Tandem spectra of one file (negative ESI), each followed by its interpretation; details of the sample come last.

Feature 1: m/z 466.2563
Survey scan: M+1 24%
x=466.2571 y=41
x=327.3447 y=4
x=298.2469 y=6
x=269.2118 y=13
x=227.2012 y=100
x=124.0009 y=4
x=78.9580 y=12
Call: Peaks explained: 269.2118 C16H29O3-, 227.2012 C14H27O2-, 78.9580 O3P-. C21H41NO8P-; most likely C21H42NO8P as [M-H]-. No structure assigned. Class: Glycerophospholipids. Retention time: 8.2 min. Energy setting: 40.

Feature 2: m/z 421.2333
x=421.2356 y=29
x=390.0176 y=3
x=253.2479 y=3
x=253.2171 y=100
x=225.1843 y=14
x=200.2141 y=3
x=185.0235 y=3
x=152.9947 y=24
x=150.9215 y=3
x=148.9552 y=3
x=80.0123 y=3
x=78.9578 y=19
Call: Assigned ions: 253.2171 C16H29O2-, 225.1843 C14H25O2-, 152.9947 C3H6O5P-, 78.9578 O3P-. C20H38O7P-; most likely C20H39O7P as [M-H]-. No structure assigned. Retention time: 8.3 min. Energy setting: 40.
Possible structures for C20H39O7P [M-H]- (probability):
CCCCCCC=CCCCCCCCC(=O)OCC(O)COP(=O)(O)OC (in silico) 0.17
CCCCCCC=CCCCCCCCC(=O)OC(CO)COP(=O)(O)OC (in silico) 0.04
something else 0.79

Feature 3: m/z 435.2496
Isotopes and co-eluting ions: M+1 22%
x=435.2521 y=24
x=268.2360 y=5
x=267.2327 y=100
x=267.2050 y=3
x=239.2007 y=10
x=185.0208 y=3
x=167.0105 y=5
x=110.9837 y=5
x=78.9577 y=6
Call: Main product ions: 267.2327 C17H31O2-, 239.2007 C15H27O2-. Lipid LPA 18:1 (C21H41O7P, [M-H]-); chains and positions are not fixed. Retention time: 8.2 min. Energy setting: 40.

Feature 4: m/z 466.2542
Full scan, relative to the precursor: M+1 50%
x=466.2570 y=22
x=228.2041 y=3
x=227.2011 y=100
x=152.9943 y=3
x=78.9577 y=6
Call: Assigned ions: 227.2011 C14H27O2-, 78.9577 O3P-. C21H41NO8P-; most likely C21H42NO8P as [M-H]-. No structure assigned. Class: Glycerophospholipids. Retention time: 8.3 min. Energy setting: 40.

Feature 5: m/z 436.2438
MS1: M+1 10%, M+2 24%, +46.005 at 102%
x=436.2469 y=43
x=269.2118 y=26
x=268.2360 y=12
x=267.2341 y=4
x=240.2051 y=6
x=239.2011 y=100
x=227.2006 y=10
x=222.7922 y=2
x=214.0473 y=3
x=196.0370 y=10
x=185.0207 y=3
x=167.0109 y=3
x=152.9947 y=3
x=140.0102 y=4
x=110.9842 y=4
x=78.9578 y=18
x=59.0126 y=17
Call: Main product ions: 269.2118 C16H29O3-, 239.2011 C15H27O2-, 78.9578 O3P-. LPE 15:1, C20H40NO7P, [M-H]-; lysophosphatidylethanolamine by its class-specific fragments. Retention time: 8.3 min. Energy setting: 40.

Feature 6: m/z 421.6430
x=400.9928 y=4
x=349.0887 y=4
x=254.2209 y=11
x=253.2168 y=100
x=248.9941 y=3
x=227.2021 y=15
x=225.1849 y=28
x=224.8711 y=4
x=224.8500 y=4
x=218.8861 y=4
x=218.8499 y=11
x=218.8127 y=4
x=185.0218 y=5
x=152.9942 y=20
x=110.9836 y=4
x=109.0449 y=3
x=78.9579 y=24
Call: Unassigned. Retention time: 8.3 min. Energy setting: 40.

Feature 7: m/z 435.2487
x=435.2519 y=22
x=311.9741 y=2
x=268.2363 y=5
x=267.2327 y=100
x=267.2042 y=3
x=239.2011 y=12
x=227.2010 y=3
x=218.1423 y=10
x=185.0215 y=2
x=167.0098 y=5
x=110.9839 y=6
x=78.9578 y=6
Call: Fragments: 267.2327 C17H31O2-, 239.2011 C15H27O2-, 110.9839 CH4O4P-, 78.9578 O3P-. Lipid LPA 18:1 (C21H41O7P, [M-H]-); chains and positions are not fixed. Retention time: 8.2 min. Energy setting: 40.

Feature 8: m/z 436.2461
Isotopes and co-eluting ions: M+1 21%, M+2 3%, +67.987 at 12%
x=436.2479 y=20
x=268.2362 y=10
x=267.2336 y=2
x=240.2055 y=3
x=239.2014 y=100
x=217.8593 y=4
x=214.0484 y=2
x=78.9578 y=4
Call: Fragment formulas: 239.2014 C15H27O2-, 78.9578 O3P-. Lipid: LPE 15:1 (C20H40NO7P, [M-H]-). The chain is known only by its carbons and double bonds. Retention time: 8.1 min. Energy setting: 40.

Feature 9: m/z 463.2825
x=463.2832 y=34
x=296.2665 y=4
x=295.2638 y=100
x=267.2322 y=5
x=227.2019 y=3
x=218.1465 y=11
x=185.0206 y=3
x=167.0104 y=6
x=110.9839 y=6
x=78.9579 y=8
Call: Assigned ions: 295.2638 C19H35O2-, 267.2322 C17H31O2-, 167.0104 C4H8O5P-, 110.9839 CH4O4P-, 78.9579 O3P-. C23H44O7P-; most likely C23H45O7P as [M-H]-. No structure assigned. Retention time: 8.0 min. Energy setting: 40.

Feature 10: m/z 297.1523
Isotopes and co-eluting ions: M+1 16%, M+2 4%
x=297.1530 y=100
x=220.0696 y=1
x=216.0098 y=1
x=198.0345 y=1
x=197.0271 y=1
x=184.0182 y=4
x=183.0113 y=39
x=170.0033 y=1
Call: Composition C16H25O3S-; not identified further. Retention time: 8.2 min. Energy setting: 40.

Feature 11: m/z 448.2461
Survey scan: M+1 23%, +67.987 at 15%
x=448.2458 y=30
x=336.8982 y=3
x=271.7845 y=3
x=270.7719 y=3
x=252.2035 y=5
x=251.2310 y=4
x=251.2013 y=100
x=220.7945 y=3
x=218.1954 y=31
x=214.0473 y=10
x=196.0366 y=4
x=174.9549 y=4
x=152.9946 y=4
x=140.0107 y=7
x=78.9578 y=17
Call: Assigned ions: 251.2013 C16H27O2-, 214.0473 C5H13NO6P-, 196.0366 C5H11NO5P-, 140.0107 C2H7NO4P-, 78.9578 O3P-. lysophosphatidylethanolamine; LPE 16:2; C21H40NO7P; [M-H]-. The chain is known only by its carbons and double bonds. Retention time: 8.2 min. Energy setting: 40.

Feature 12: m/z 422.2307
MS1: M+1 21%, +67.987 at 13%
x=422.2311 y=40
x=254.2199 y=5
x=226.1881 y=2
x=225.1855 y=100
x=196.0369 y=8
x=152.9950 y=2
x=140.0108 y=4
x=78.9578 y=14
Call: Assigned ions: 225.1855 C14H25O2-, 78.9578 O3P-. [M-H]- of LPE 14:1, C19H38NO7P (rule-based lipid annotation). Retention time: 8.0 min. Energy setting: 40.

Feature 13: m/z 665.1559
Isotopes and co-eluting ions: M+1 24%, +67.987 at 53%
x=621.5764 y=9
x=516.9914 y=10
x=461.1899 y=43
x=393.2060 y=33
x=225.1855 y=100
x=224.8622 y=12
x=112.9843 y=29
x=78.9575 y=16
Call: Fragments: 393.2060 C23H26FN4O-, 78.9575 O3P-. Formula only (level 4): C25H28FN8O11P, [M-H]-. Retention time: 8.1 min. Energy setting: 40.

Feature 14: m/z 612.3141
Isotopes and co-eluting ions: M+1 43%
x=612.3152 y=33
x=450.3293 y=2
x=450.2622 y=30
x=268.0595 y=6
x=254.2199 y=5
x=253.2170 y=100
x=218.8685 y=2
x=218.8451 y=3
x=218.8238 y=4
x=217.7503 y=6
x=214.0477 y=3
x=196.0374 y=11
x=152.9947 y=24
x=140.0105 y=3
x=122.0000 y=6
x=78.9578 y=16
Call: Main product ions: 450.2622 C21H41NO7P-, 253.2170 C16H29O2-, 152.9947 C3H6O5P-. C27H51NO12P-; most likely C27H52NO12P as [M-H]-. No structure assigned. Class: Glycerophospholipids. Retention time: 8.3 min. Energy setting: 40.
Possible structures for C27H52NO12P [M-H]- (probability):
CCCCCCC=CCCCCCCCC(=O)OCC(O)COP(=O)(O)OCCNCC1(O)OCC(O)C(O)C1O (in silico) 0.18
CCCCCCC=CCCCCCCCC(=O)OC(COC1OC(CO)C(O)C(O)C1O)COP(=O)(O)OCCN (in silico) 0.03
something else 0.79

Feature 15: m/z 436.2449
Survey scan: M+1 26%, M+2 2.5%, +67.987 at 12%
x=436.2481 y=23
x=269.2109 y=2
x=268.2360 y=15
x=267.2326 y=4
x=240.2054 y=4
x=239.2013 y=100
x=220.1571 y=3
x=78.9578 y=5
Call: Main product ions: 239.2013 C15H27O2-, 78.9578 O3P-. lysophosphatidylethanolamine; LPE 15:1; C20H40NO7P; [M-H]-. Retention time: 8.2 min. Energy setting: 40.

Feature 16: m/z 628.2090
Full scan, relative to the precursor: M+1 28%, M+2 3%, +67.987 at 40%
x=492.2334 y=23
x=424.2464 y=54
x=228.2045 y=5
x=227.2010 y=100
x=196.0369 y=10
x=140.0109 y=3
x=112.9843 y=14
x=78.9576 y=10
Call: No confident match or formula. Retention time: 8.4 min. Energy setting: 40.

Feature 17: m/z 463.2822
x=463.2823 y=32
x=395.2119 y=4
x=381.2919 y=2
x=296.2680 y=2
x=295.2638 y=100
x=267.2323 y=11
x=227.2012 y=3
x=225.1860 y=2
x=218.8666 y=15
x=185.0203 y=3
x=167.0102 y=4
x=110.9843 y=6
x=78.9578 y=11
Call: Fragments: 295.2638 C19H35O2-, 267.2323 C17H31O2-, 110.9843 CH4O4P-, 78.9578 O3P-. C23H44O7P-; most likely C23H45O7P as [M-H]-. No structure assigned. Class: Glycerophospholipids. Retention time: 8.4 min. Energy setting: 40.

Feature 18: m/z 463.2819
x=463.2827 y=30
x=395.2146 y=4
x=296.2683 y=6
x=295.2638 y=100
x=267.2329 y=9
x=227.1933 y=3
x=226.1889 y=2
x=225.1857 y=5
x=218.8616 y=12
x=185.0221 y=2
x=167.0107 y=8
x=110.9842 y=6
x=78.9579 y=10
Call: Peaks explained: 295.2638 C19H35O2-, 267.2329 C17H31O2-, 78.9579 O3P-. C23H44O7P-; most likely C23H45O7P as [M-H]-. No structure assigned. Retention time: 8.2 min. Energy setting: 40.

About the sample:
Organism or sample type: Edwardsiella tarda
Mass spectrometer: Agilent 6470A
Time: 5 h
Medium: M9 minimal medium
Material: Bacterial cells
Treatment: control (no arginine)
Strain: ATCC 15947
This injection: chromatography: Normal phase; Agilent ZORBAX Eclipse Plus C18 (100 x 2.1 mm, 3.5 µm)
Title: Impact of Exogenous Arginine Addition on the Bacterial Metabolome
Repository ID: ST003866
